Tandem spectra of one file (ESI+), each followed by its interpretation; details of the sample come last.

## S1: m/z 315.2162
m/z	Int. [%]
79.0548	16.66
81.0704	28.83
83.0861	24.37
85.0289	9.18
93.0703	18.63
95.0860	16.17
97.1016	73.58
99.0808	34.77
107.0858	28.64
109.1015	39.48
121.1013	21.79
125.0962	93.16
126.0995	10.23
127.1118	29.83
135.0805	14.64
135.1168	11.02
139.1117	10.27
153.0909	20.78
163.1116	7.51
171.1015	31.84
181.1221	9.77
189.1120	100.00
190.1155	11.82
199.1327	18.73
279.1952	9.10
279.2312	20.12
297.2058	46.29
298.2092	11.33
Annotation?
Ion C17H31O5+, likely [M+H]+ of C17H30O5; structure open. Retention 5.0 min.

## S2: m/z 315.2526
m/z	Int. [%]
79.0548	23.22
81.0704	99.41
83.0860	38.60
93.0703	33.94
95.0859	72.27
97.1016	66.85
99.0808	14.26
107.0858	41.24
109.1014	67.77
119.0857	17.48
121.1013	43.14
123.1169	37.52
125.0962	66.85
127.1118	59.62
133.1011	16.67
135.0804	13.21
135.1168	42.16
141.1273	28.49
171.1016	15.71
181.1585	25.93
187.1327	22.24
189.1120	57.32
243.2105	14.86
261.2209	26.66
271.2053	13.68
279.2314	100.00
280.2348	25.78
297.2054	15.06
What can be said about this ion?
Ion C18H35O4+, likely [M+H]+ of C18H34O4; structure open. Class: Fatty Acyls. Retention 5.0 min.

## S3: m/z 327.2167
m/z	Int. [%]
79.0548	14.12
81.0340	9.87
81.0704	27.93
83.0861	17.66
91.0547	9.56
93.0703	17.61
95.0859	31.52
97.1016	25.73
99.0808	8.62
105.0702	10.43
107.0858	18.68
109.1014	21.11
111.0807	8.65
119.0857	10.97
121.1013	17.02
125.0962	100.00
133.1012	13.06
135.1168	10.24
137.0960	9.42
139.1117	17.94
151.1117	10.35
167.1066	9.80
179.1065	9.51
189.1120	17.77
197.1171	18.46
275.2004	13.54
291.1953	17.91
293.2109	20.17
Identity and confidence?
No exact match. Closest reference: FA 18:3;O2 ([M+H-H2O]+ 293.2111), shifted by +34.0055 (+H2O2). Ion formula C18H31O5+. The formula is firmer than the structure. Retention 5.0 min.

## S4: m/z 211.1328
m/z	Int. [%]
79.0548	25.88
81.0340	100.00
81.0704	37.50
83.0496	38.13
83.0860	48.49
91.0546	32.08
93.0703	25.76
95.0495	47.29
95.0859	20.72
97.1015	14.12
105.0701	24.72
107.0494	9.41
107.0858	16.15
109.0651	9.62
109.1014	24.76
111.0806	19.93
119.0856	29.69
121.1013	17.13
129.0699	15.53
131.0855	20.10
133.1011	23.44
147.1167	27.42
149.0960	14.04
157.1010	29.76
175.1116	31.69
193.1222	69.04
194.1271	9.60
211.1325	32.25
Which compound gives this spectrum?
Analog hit: Brassylic acid | O=C(O)CCCCCCCCCCCC(=O)O | [M+H-H2O]+ | delta -16.0313 | -CH4. That gives C12H19O3+. The formula is firmer than the structure. Retention 5.1 min.

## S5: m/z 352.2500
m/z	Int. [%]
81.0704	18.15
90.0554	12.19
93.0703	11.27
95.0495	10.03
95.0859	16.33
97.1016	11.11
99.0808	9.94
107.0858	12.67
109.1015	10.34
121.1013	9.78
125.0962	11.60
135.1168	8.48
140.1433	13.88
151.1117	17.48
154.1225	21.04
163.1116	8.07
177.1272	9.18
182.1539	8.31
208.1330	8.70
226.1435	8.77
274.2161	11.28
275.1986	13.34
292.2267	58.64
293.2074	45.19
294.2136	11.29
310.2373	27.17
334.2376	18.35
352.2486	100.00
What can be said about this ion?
Composition C20H34NO4+; not identified further. Retention 5.1 min.

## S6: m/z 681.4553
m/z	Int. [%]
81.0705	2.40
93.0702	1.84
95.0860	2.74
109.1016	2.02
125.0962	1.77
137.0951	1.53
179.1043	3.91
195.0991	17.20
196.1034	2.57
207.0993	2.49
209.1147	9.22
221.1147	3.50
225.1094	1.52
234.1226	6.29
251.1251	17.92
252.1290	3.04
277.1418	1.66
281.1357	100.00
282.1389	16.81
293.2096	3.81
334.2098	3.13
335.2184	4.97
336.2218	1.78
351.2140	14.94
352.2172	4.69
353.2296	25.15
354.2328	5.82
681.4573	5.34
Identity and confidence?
No annotation. Retention 5.1 min.

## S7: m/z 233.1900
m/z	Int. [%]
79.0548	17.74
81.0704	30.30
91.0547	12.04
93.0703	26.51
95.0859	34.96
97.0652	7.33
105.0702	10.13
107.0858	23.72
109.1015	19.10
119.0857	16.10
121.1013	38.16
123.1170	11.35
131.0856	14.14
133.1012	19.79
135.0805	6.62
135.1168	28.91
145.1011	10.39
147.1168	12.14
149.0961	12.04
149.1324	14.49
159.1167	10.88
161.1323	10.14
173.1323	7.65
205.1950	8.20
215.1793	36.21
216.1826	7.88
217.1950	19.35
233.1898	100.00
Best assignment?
Composition C16H25O+; not identified further. Retention 5.1 min.

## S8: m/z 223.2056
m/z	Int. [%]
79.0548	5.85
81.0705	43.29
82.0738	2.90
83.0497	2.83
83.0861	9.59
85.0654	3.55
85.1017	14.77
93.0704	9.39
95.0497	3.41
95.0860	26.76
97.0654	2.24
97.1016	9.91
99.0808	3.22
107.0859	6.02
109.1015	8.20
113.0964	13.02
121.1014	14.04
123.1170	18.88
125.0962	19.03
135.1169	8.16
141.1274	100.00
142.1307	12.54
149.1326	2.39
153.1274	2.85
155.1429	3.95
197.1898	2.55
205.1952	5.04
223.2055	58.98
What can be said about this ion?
Composition C15H27O+; not identified further. Retention 5.1 min.

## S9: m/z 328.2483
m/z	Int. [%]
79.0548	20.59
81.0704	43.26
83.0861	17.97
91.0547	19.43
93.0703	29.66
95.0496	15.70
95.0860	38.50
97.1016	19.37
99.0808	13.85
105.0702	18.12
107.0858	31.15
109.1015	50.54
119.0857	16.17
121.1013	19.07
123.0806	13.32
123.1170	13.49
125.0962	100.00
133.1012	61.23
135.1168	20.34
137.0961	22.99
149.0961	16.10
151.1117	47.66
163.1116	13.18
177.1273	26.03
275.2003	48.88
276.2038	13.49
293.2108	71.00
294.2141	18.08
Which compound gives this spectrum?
Ion C18H34NO4+, likely [M+NH4]+ of C18H30O4; structure open. Retention 5.1 min.

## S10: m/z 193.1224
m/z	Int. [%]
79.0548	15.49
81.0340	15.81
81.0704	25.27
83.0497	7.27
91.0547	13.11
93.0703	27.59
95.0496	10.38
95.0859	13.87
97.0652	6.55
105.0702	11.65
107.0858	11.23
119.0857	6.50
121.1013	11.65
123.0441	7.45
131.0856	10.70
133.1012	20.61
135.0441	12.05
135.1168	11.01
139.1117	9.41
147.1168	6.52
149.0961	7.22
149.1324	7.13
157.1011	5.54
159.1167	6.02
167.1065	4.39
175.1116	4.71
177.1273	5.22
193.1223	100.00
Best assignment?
Composition C12H17O2+; not identified further. Retention 5.1 min.

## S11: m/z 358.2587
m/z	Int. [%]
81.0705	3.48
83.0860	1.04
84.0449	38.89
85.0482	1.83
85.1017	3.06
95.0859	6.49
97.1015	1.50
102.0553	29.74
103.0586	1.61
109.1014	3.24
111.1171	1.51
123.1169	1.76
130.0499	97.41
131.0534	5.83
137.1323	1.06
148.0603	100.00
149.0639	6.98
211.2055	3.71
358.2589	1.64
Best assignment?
[M+H]+ of C19H35NO5; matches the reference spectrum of CCCCCCCCCCCCCC(=O)NC(CCC(=O)O)C(=O)O. Chain isomers are possible. Retention 5.2 min.

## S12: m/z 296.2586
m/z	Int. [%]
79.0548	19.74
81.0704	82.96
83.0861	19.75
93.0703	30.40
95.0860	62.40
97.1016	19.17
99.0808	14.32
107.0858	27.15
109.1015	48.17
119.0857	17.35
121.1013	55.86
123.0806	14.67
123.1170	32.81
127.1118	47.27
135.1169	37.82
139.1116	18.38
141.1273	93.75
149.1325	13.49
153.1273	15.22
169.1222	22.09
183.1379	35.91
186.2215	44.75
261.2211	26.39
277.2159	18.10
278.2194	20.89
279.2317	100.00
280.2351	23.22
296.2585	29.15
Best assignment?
Composition C18H34NO2+; not identified further. Retention 5.2 min.

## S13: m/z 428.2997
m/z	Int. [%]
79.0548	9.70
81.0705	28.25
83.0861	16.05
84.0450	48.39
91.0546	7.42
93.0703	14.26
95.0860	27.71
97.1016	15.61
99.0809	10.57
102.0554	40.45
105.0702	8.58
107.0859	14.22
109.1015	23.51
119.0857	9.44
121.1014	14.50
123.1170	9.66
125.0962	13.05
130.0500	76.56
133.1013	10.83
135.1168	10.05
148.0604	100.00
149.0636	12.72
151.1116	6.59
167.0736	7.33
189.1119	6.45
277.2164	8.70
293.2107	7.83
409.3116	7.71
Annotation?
Ion C23H42NO6+, likely [M+H]+ of C23H41NO6; structure open. Class: Carboxylic acids and derivatives. Retention 5.2 min.

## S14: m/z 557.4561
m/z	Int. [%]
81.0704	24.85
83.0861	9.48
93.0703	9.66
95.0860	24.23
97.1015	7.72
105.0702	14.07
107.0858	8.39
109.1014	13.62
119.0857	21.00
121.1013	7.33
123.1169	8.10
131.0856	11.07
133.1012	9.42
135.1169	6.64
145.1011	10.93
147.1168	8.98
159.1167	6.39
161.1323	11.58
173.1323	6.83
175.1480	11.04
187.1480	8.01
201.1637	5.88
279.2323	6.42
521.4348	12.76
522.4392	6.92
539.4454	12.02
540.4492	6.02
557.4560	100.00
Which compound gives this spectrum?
Ion formula probably C36H61O4+. Retention 5.2 min.

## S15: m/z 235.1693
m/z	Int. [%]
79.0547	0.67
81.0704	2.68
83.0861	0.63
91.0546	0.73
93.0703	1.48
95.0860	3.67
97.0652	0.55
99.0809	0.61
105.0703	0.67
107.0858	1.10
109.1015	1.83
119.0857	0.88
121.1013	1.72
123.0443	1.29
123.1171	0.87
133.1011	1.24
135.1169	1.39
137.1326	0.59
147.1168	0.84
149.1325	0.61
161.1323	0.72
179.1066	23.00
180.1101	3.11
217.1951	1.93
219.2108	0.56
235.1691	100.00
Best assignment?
Ion C15H23O2+, likely [M+H]+ of C15H22O2; structure open. Retention 5.2 min.
Structure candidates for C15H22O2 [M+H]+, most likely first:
- 3,5-Ditert-butyl-4-hydroxybenzaldehyde, CC(C)(C)c1cc(C=O)cc(C(C)(C)C)c1O (27%)
- 3,5-Di-tert-butylsalicylaldehyde, CC(C)(C)c1cc(C=O)c(O)c(C(C)(C)C)c1 (16%)
- not listed (57%)

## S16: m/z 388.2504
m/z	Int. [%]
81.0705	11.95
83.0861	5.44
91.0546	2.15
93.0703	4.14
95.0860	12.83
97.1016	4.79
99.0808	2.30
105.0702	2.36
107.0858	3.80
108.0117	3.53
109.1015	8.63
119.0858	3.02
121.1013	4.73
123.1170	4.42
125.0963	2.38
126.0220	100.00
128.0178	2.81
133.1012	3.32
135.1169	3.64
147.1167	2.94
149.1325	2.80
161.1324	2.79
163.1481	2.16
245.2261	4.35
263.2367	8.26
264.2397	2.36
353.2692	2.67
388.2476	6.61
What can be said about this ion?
Lipid FA 18:2 amide of taurine (C20H37NO4S, [M+H]+), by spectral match. Retention 5.2 min.

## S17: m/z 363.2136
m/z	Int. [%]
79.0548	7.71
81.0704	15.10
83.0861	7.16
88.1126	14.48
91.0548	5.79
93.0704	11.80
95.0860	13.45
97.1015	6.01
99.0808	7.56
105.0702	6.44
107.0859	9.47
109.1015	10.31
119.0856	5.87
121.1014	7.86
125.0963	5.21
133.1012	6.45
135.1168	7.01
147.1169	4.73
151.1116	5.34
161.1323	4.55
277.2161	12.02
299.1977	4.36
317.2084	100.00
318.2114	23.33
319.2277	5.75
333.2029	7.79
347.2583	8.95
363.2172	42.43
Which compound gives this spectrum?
Composition C19H32NaO5+; not identified further. This ion alone may not settle the call. Retention 5.2 min.

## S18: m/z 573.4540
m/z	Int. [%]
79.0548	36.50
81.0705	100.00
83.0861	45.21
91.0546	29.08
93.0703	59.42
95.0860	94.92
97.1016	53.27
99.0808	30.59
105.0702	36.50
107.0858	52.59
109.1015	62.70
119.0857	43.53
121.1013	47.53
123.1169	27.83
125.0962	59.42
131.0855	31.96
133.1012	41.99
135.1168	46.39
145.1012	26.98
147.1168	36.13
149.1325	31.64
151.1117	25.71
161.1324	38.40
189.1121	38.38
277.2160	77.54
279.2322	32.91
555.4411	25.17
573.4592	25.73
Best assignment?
Composition C36H61O5+; not identified further. Retention 5.2 min.

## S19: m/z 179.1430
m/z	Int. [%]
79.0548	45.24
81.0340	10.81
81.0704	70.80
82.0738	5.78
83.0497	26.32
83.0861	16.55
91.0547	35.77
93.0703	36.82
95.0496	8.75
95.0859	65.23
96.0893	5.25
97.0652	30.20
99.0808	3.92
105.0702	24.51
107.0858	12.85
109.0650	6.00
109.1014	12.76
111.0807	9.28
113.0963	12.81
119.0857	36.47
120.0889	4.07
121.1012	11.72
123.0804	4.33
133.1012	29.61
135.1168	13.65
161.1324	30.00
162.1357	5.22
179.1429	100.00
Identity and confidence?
Composition C12H19O+; not identified further. Retention 5.2 min.

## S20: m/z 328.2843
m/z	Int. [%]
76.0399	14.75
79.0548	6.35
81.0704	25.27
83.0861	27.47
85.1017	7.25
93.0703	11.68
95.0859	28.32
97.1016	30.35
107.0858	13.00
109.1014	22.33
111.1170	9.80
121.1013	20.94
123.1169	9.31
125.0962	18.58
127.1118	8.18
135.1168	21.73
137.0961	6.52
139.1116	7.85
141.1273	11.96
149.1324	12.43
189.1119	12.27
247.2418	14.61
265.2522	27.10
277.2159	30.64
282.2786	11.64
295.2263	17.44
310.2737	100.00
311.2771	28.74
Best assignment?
Ion C19H38NO3+, likely [M+H]+ of C19H37NO3; structure open. Retention 5.3 min.

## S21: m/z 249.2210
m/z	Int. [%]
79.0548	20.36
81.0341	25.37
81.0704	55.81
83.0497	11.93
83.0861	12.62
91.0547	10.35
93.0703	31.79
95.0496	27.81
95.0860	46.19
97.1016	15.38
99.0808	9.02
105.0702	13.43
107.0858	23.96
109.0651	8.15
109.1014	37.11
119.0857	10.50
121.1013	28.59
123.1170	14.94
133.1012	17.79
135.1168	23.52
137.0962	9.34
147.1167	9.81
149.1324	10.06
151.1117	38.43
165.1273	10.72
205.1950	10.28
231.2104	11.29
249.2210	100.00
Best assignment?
Composition C17H29O+; not identified further. Retention 5.3 min.

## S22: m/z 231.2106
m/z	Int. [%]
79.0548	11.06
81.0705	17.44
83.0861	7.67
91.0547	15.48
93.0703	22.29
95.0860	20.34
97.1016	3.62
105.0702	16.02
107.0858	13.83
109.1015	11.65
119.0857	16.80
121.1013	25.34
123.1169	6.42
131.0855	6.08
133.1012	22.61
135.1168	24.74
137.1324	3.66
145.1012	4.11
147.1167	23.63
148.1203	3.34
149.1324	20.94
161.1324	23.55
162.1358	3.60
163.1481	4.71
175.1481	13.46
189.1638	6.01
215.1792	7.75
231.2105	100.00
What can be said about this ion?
Composition C17H27+; not identified further. Retention 5.3 min.

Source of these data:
Organism listed for the study: Homo sapiens
Acquired on: Q Exactive
Preparation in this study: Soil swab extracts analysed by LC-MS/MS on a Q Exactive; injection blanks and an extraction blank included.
Treatment: corpse decomposition
Health: post rupture
Material: soil beneath corpse left hip
Time: 18 days since placement
Setting: pine forest
Study: Soil from Forensics Body Decomposition Project
Keywords: Corpse, Swab, Decomposition
Accession: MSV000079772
